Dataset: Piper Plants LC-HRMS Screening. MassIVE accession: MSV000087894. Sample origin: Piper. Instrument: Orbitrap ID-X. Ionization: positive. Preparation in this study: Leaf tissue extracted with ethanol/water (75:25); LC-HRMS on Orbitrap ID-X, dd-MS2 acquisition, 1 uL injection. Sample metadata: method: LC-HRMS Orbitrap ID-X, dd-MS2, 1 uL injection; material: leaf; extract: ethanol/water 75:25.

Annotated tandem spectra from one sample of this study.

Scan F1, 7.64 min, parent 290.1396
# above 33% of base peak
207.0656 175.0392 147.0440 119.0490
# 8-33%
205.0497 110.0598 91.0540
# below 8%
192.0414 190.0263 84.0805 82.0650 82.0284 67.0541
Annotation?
Ion C16H20NO4+, likely [M+H]+ of C16H19NO4; structure open. Class: Cinnamic acids and derivatives.
Candidates for C16H19NO4 [M+H]+, with the chance of each: COc1cc(C=CC(=O)N2C=CCCC2)cc(OC)c1O (in silico): 0.16; none of these: 0.84
Peak assignments: 207.0656: C11H11O4+ (C5H9N lost); 205.0497: C11H9O4+ (C5H11N lost); 175.0392: C10H7O3+; 147.0440: C9H7O2+; 119.0490: C8H7O+; 110.0598: C6H8NO+; 91.0540: C7H7+; 84.0805: C5H10N+; 82.0650: C5H8N+; 82.0284: C4H4NO+

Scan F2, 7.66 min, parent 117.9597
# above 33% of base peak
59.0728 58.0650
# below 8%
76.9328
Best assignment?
No confident match or formula.

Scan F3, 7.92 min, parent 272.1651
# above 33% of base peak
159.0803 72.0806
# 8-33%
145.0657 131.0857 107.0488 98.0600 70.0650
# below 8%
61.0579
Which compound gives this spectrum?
Ion C17H22NO2+, likely [M+H]+ of C17H21NO2; structure open.
Candidates for C17H21NO2 [M+H]+, with the chance of each: O=C(C=CC=CCCc1ccc(O)cc1)N1CCCC1 (in silico): 0.15; none of these: 0.85
Peak assignments: 159.0803: C11H11O+; 131.0857: C10H11+; 107.0488: C7H7O+; 98.0600: C5H8NO+; 72.0806: C4H10N+; 70.0650: C4H8N+

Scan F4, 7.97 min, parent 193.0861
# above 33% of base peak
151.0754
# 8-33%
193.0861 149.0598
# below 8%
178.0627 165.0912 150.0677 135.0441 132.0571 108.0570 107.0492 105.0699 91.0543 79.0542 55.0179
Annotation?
The ion is C11H13O3+.
Peak assignments: 193.0861: C11H13O3+ (precursor); 151.0754: C9H11O2+ (C2H2O lost); 149.0598: C9H9O2+ (C2H4O lost); 107.0492: C7H7O+ (C4H6O2 lost); 55.0179: C3H3O+

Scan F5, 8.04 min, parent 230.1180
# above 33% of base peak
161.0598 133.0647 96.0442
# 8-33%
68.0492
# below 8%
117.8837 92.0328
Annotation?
Ion C14H16NO2+, likely [M+H]+ of C14H15NO2; structure open. Class: Cinnamic acids and derivatives.
Candidates for C14H15NO2 [M+H]+, with the chance of each: COc1ccc(C=CC(=O)N2CC=CC2)cc1 (in silico): 0.10; none of these: 0.90
Peak assignments: 161.0598: C10H9O2+ (C4H7N lost); 133.0647: C9H9O+ (C5H7NO lost); 96.0442: C5H6NO+; 68.0492: C4H6N+

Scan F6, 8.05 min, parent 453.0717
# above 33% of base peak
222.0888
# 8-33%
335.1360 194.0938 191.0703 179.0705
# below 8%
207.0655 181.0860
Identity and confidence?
Unassigned.

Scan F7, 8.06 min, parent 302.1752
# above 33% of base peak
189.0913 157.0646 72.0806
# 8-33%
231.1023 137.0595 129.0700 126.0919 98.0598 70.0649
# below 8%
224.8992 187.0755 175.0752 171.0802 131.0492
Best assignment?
The ion is C18H24NO3+.
Peak assignments: 231.1023: C14H15O3+ (C4H9N lost); 189.0913: C12H13O2+; 187.0755: C12H11O2+; 175.0752: C11H11O2+; 171.0802: C12H11O+; 157.0646: C11H9O+; 137.0595: C8H9O2+; 131.0492: C9H7O+; 129.0700: C10H9+; 126.0919: C7H12NO+; 98.0598: C5H8NO+; 72.0806: C4H10N+; 70.0649: C4H8N+

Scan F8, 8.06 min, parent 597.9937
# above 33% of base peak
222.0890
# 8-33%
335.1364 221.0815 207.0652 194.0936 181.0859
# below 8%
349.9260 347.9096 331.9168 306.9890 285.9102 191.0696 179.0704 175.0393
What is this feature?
Unassigned.

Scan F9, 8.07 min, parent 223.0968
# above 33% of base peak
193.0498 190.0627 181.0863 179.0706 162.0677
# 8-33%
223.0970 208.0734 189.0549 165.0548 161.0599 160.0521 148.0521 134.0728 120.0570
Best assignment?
The ion is C12H15O4+. Class: Indanes.
Peak assignments: 223.0970: C12H15O4+ (precursor); 208.0734: C11H12O4+•; 193.0498: C10H9O4+ (C2H6 lost); 190.0627: C11H10O3+•; 189.0549: C11H9O3+ (CH6O lost); 181.0863: C10H13O3+ (C2H2O lost); 179.0706: C10H11O3+ (C2H4O lost); 165.0548: C9H9O3+ (C3H6O lost); 162.0677: C10H10O2+•; 161.0599: C10H9O2+ (C2H6O2 lost); 160.0521: C10H8O2+•; 148.0521: C9H8O2+•; 134.0728: C9H10O+•; 120.0570: C8H8O+•

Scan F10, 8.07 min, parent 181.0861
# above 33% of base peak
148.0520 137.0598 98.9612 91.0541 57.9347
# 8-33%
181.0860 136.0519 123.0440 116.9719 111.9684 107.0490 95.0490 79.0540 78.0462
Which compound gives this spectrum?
The ion is C10H13O3+. Possibly formed in the source.
Peak assignments: 181.0860: C10H13O3+ (precursor); 148.0520: C9H8O2+•; 137.0598: C8H9O2+ (C2H4O lost); 136.0519: C8H8O2+•; 123.0440: C7H7O2+ (C3H6O lost); 107.0490: C7H7O+ (C3H6O2 lost); 95.0490: C6H7O+ (C4H6O2 lost); 91.0541: C7H7+ (C3H6O3 lost); 79.0540: C6H7+; 78.0462: C6H6+•

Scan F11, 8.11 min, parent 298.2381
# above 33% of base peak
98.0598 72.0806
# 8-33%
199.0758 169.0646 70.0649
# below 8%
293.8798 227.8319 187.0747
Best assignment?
The ion is C17H32NO3+.
Peak assignments: 98.0598: C5H8NO+; 72.0806: C4H10N+; 70.0649: C4H8N+

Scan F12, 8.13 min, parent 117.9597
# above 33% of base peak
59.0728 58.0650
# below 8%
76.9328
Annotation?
Unassigned.

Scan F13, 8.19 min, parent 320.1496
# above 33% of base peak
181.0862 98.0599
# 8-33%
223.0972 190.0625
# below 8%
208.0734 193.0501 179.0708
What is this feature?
Ion C17H22NO5+, likely [M+H]+ of C17H21NO5; structure open. Class: Phenol ethers.
Candidates for C17H21NO5 [M+H]+, with the chance of each: Dihydropiplartine, COc1cc(CCC(=O)N2CCC=CC2=O)cc(OC)c1OC: 0.22; COc1cc(CCC(=O)N2C=CC(=O)CC2)cc(OC)c1OC: 0.08; none of these: 0.70
Peak assignments: 223.0972: C12H15O4+ (C5H7NO lost); 181.0862: C10H13O3+; 98.0599: C5H8NO+

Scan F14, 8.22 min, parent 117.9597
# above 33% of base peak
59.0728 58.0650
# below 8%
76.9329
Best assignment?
No annotation.

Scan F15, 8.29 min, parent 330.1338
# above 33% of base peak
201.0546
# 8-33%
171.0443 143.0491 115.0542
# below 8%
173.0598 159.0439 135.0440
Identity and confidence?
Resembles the [M+H]+ spectrum of Piperyline (O=C(C=CC=Cc1ccc2c(c1)OCO2)N1CCCC1, m/z 272.1281); the precursor differs by +C2H2O2. That gives C18H19NO5 ([M+H]+). Treat the relationship as a lead only.
Peak assignments: 201.0546: C12H9O3+; 173.0598: C11H9O2+; 171.0443: C11H7O2+; 159.0439: C10H7O2+; 143.0491: C10H7O+; 135.0440: C8H7O2+; 115.0542: C9H7+

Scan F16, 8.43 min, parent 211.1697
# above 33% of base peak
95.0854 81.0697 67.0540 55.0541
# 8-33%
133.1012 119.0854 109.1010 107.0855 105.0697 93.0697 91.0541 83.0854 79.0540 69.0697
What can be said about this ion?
The ion is C13H23O2+.
Peak assignments: 133.1012: C10H13+ (C3H10O2 lost); 109.1010: C8H13+; 107.0855: C8H11+; 105.0697: C8H9+; 95.0854: C7H11+; 93.0697: C7H9+; 91.0541: C7H7+; 83.0854: C6H11+; 81.0697: C6H9+; 79.0540: C6H7+; 69.0697: C5H9+; 67.0540: C5H7+; 55.0541: C4H7+

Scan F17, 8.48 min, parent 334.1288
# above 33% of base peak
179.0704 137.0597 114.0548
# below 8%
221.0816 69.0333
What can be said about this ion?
The ion is C17H20NO6+. Class: Phenol esters.
Peak assignments: 179.0704: C10H11O3+; 137.0597: C8H9O2+; 114.0548: C5H8NO2+

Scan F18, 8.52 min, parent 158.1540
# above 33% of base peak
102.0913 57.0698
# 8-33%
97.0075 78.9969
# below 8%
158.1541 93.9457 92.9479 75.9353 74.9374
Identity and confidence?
Ion C9H20NO+, likely [M+H]+ of C9H19NO; structure open.
Peak assignments: 158.1541: C9H20NO+ (precursor); 102.0913: C5H12NO+ (C4H8 lost); 57.0698: C4H9+

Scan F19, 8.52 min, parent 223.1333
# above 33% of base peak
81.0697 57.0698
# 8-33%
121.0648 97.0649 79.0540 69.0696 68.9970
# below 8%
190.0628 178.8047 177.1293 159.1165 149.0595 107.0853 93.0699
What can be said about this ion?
The ion is C13H19O3+.
Peak assignments: 159.1165: C12H15+ (CH2O2 + H2O lost); 149.0595: C9H9O2+ (C4H10O lost); 121.0648: C8H9O+; 107.0853: C8H11+; 97.0649: C6H9O+; 93.0699: C7H9+; 81.0697: C6H9+; 79.0540: C6H7+; 69.0696: C5H9+; 68.9970: C3HO2+; 57.0698: C4H9+

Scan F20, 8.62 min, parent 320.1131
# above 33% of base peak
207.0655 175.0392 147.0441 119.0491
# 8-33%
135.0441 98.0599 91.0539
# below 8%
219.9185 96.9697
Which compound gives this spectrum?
Ion C16H18NO6+, likely [M+H]+ of C16H17NO6; structure open.
Candidates for C16H17NO6 [M+H]+, with the chance of each: COc1cc(C=CC(=O)N2CC(O)C=CC2=O)cc(OC)c1O (in silico): 0.07; COc1cc(C=CC(=O)NC2=C(O)CCC2=O)cc(OC)c1O (in silico): 0.04; none of these: 0.89
Peak assignments: 207.0655: C11H11O4+; 175.0392: C10H7O3+; 147.0441: C9H7O2+; 135.0441: C8H7O2+; 119.0491: C8H7O+; 98.0599: C5H8NO+; 91.0539: C7H7+
